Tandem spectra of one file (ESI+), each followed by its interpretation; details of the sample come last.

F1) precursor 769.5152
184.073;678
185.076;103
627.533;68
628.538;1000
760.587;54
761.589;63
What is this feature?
Unknown. RT = 404 s

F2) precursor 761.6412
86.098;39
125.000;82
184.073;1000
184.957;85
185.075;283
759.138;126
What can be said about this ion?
Unknown. RT = 404 s

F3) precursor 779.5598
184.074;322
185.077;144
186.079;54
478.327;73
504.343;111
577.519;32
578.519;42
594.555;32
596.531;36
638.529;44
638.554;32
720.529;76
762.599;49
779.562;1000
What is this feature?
Unknown. RT = 408 s

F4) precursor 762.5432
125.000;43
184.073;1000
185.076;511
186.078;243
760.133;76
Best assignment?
Level 3: PC O-36:7 | C44H76NO7P | [M+H]+. RT = 408 s.
Peak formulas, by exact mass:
- 125.000 C2H6O4P+
- 184.073 C5H15NO4P+

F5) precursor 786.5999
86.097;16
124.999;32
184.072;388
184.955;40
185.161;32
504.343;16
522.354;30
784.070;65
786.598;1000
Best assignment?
PC 36:2, C44H84NO8P, [M+H]+; phosphatidylcholine by its class-specific fragments. RT = 410 s.
Peak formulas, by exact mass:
- 86.097 C5H12N+
- 124.999 C2H6O4P+
- 184.072 C5H15NO4P+
- 504.343 C26H51NO6P+
- 522.354 C26H53NO7P+
- 786.598 precursor

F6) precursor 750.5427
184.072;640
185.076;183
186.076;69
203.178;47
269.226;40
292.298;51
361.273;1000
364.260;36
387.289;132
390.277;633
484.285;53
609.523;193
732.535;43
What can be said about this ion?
The ion is C43H77NO7P+. RT = 409 s.
Peak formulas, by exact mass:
- 184.072 C5H15NO4P+
- 203.178 C15H23+
- 269.226 C20H29+
- 292.298 C20H38N+
- 361.273 C23H37O3+
- 387.289 C25H39O3+
- 609.523 C41H69O3+
- 732.535 C43H75NO6P+ (loss of H2O)

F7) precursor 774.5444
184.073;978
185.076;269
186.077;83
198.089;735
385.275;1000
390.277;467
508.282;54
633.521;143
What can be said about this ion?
The ion is C45H77NO7P+. RT = 402 s.
Peak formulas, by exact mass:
- 184.073 C5H15NO4P+
- 198.089 C6H17NO4P+
- 385.275 C25H37O3+
- 508.282 C27H43NO6P+

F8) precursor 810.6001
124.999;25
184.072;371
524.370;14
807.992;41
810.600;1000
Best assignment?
Fragments are those of a phosphatidylcholine. Mass fits PC 38:4, C46H84NO8P, as [M+H]+. RT = 410 s.
Peak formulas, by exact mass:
- 124.999 C2H6O4P+
- 184.072 C5H15NO4P+
- 810.600 precursor

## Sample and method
Sample origin: Homo sapiens
Method: QTOF positive mode
Material: cells
Treatment: oleic acid
Medium: delipidated serum DMEM
Dose: 200 uM
Genotype: GCKR wild type overexpression
Time: 24 h
Strain: Huh7 Lok cell line
Title: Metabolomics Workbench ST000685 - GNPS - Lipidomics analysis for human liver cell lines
Tags: Metabolomics Workbench, ST000685, MS analysis
